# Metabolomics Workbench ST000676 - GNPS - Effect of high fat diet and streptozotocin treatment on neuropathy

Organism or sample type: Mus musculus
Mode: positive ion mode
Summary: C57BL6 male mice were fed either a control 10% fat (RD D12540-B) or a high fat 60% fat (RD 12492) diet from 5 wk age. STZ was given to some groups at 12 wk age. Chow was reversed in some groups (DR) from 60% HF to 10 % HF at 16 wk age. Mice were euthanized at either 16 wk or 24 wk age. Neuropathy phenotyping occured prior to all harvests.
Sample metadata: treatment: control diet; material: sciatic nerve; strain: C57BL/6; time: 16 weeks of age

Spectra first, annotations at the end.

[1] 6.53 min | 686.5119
strong (>30%): 686.5128 [C38H73NO7P+ (precursor)]
medium (5-30%): 545.4887 [C36H65O3+] 311.2596 [C19H35O3+] 297.2419 [C18H33O3+] 299.2580 [C18H35O3+] 391.2865 [C24H39O4+] 390.2785 [C20H41NO4P+] 376.2606 388.2576
weak (<5%): 523.4866 [C37H63O+] 323.2545 279.1624 [C19H21NO+•] 523.4642 149.0237 [C8H5O3+] 364.2692 537.5024 413.2866 309.2475 422.2659 [C20H41NO6P+] 668.4850 237.2265 362.2571 378.2696 292.2946 339.2783 313.2802 431.0834 420.2693 278.2841
[2] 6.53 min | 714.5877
strong (>30%): 696.5771 [C41H78NO7+ (loss of H2O)] 534.5236 [C35H68NO2+]
medium (5-30%): 264.2674 [C18H34N+] 516.5157 [C35H66NO+] 599.5050 [C39H67O4+] 250.2531 [C17H32N+] 552.5325 [C35H70NO3+] 655.4715
[3] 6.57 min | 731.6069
strong (>30%): 731.6042 [C41H84N2O6P+ (precursor)] 184.0727 [C5H15NO4P+]
medium (5-30%): 713.5943 [C41H82N2O5P+ (loss of H2O)] 729.2714
weak (<5%): 124.9995 [C2H6O4P+]
[4] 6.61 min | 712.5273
strong (>30%): 712.5259 [C40H75NO7P+ (precursor)]
medium (5-30%): 325.2753 [C20H37O3+] 571.5129 337.2719 [C21H37O3+] 388.2606
weak (<5%): 376.2595 [C19H39NO4P+] 339.2884 [C21H39O3+] 323.2594 [C20H35O3+] 374.2445 376.2761 448.2808 [C22H43NO6P+] 694.5248 388.2365 460.2961 390.2745 311.2636 149.1319 448.2986 294.2773
[5] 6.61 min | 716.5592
strong (>30%): 716.5526 [C40H79NO7P+ (precursor)] 575.5034 [C37H67O4+]
medium (5-30%): 184.0724 [C5H15NO4P+]
[6] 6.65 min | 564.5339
strong (>30%): 564.5339 [C36H70NO3+ (precursor)] 264.2687 [C18H34N+]
medium (5-30%): 546.5243 [C36H68NO2+ (loss of H2O)] 534.5276 [C35H68NO2+ (loss of CH2O)] 282.2794 [C18H36NO+] 252.2682 [C17H34N+]
weak (<5%): 236.2368 [C16H30N+] 562.7217
[7] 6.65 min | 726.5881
strong (>30%): 726.5853 [C42H80NO8+ (precursor)]
medium (5-30%): 546.5226 [C36H68NO2+] 264.2687 [C18H34N+] 564.5305 [C36H70NO3+]
weak (<5%): 548.5379 [C36H70NO2+] 534.5196 585.5186 252.2682 [C17H34N+] 236.2350 282.2780 [C18H36NO+] 300.2900 [C18H38NO2+] 339.2870
[8] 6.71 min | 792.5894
strong (>30%): 792.5892 [C46H83NO7P+ (precursor)]
medium (5-30%): 184.0735 [C5H15NO4P+] 734.5696 607.5571 651.5325
weak (<5%): 264.2696 [C18H34N+] 606.5533 [C35H77NO4P+] 605.5532 612.6063 [C42H78NO+] 790.0583 526.3278
[9] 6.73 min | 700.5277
strong (>30%): 700.5263 [C39H75NO7P+ (precursor)] 311.2582 [C19H35O3+] 390.2769 [C20H41NO4P+] 559.5084 [C37H67O3+]
medium (5-30%): 339.2892 [C21H39O3+] 434.2655 [C21H41NO6P+]
weak (<5%): 362.2454 682.5161 [C39H73NO6P+ (loss of H2O)] 313.2732 [C19H37O3+] 292.2996 [C20H38N+] 305.2841
[10] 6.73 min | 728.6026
strong (>30%): 710.5919 [C42H80NO7+ (loss of H2O)] 728.6030 [C42H82NO8+ (precursor)] 548.5389 [C36H70NO2+] 264.2681 [C18H34N+]
medium (5-30%): 530.5276 [C36H68NO+] 566.5489 [C36H72NO3+]
weak (<5%): 282.2785
[11] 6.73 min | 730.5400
strong (>30%): 589.5188 [C38H69O4+] 730.5397 [C40H77NO8P+ (precursor)]
medium (5-30%): 712.5960 550.5470 265.2701
weak (<5%): 264.2686 [C18H34N+] 549.5413
[12] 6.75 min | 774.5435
strong (>30%): 774.5427 [C45H77NO7P+ (precursor)] 385.2736
medium (5-30%): 390.2766 633.5242 [C43H69O3+]
weak (<5%): 508.2805 [C27H43NO6P+] 756.5316 [C45H75NO6P+ (loss of H2O)] 339.2891
[13] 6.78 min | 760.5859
strong (>30%): 760.5810 [C42H83NO8P+ (precursor)]
medium (5-30%): 184.0725 [C5H15NO4P+] 758.1616
weak (<5%): 496.3392 [C24H51NO7P+] 184.8559 185.0644 124.9996 [C2H6O4P+] 185.1678 504.3447 [C26H51NO6P+] 86.0974 [C5H12N+] 184.9652 577.5216 478.3287
[14] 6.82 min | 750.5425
strong (>30%): 750.5423 [C43H77NO7P+ (precursor)] 361.2740 [C23H37O3+] 390.2771 609.5240 [C41H69O3+]
medium (5-30%): 387.2904 [C25H39O3+] 484.2832 [C25H43NO6P+] 364.2614 732.5309 [C43H75NO6P+ (loss of H2O)]
weak (<5%): 203.1797 [C15H23+] 269.2265 [C20H29+] 292.3001 [C20H38N+] 464.3146 [C23H47NO6P+] 748.1506 305.2845
[15] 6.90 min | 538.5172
strong (>30%): 520.5118 [C34H66NO2+ (loss of H2O)] 264.2679 [C18H34N+]
medium (5-30%): 538.5128 [C34H68NO3+ (precursor)] 283.0492 282.2793 [C18H36NO+] 281.0497 252.2681 [C17H34N+] 521.1346
weak (<5%): 250.2485 502.5095 490.4965
[16] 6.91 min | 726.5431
strong (>30%): 339.2886 [C21H39O3+] 388.2607 726.5422 [C41H77NO7P+ (precursor)] 585.5234 [C39H69O3+] 337.2738 [C21H37O3+] 390.2767
medium (5-30%): 462.2980 [C23H45NO6P+] 708.5322 [C41H75NO6P+ (loss of H2O)] 290.2840 [C20H36N+]
weak (<5%): 265.2524 [C18H33O+] 724.2210 460.2814 [C23H43NO6P+] 308.2947 [C20H38NO+] 303.2684
[17] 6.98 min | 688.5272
strong (>30%): 688.5272 [C38H75NO7P+ (precursor)]
medium (5-30%): 325.2745 [C20H37O3+] 311.2591 [C19H35O3+] 547.5051 [C36H67O3+] 313.2747 [C19H37O3+] 299.2571 [C18H35O3+] 378.2762 364.2593 [C18H39NO4P+] 390.2756 [C20H41NO4P+]
weak (<5%): 376.2603 670.5146 [C38H73NO6P+ (loss of H2O)] 339.2880 [C21H39O3+] 448.2853 434.2601 297.2440 293.2840 [C20H37O+] 452.3137 [C22H47NO6P+] 279.2725 422.2651 [C20H41NO6P+] 121.1014 350.2497 392.2969 251.2403 280.3005 257.2496
[18] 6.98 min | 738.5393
strong (>30%): 738.5417 [C42H77NO7P+ (precursor)]
medium (5-30%): 361.2732 [C23H37O3+] 378.2755 [C19H41NO4P+] 597.5206 [C40H69O3+]
weak (<5%): 484.2765 263.2560 262.2550 203.1784 [C15H23+] 720.5358 [C42H75NO6P+ (loss of H2O)] 269.2260 [C20H29+] 293.2833 [C20H37O+] 349.2696 264.2646 280.2970 339.2947 285.2211

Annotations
1 (686.5119): Ion C38H73NO7P+, likely [M+H]+ of C38H72NO7P; structure open. Class: Glycerophospholipids.
2 (714.5877): Ion C41H80NO8+, likely [M+H]+ of C41H79NO8; structure open. Class: Sphingolipids.
3 (731.6069): Level 3: SM 36:1;O2 | C41H83N2O6P | [M+H]+.
4 (712.5273): Ion C40H75NO7P+, likely [M+H]+ of C40H74NO7P; structure open. Class: Glycerophospholipids. (p = 0.97)
5 (716.5592): [M+H]+ of PC O-32:2, C40H78NO7P (rule-based lipid annotation). Only the total of carbons and double bonds is known.
6 (564.5339): ceramide; Cer 18:1;O2/18:1; C36H69NO3; [M+H]+.
7 (726.5881): HexCer 18:1;O2/18:1, C42H79NO8, [M+H]+; hexosylceramide by its class-specific fragments.
8 (792.5894): Level 3: PC O-38:6 | C46H82NO7P | [M+H]+. Only the total of carbons and double bonds is known.
9 (700.5277): Ion C39H75NO7P+, likely [M+H]+ of C39H74NO7P; structure open. Class: Glycerophospholipids.
10 (728.6026): hexosylceramide; HexCer 18:1;O2/18:0; C42H81NO8; [M+H]+. Double-bond positions are not determined.
11 (730.5400): [M+H]+ of PE 35:2, C40H76NO8P (rule-based lipid annotation). Only the total of carbons and double bonds is known.
12 (774.5435): Ion C45H77NO7P+, likely [M+H]+ of C45H76NO7P; structure open. Class: Glycerophospholipids.
13 (760.5859): PC 34:1, C42H82NO8P, [M+H]+; phosphatidylcholine by its class-specific fragments. Only the total of carbons and double bonds is known.
14 (750.5425): Ion C43H77NO7P+, likely [M+H]+ of C43H76NO7P; structure open. Class: Glycerophospholipids. (p = 0.99)
15 (538.5172): Lipid: Cer 18:1;O2/16:0 (C34H67NO3, [M+H]+).
16 (726.5431): Ion C41H77NO7P+, likely [M+H]+ of C41H76NO7P; structure open. Class: Glycerophospholipids.
17 (688.5272): Ion C38H75NO7P+, likely [M+H]+ of C38H74NO7P; structure open. Class: Glycerophospholipids. (p = 1.00)
18 (738.5393): Ion C42H77NO7P+, likely [M+H]+ of C42H76NO7P; structure open. Class: Glycerophospholipids.
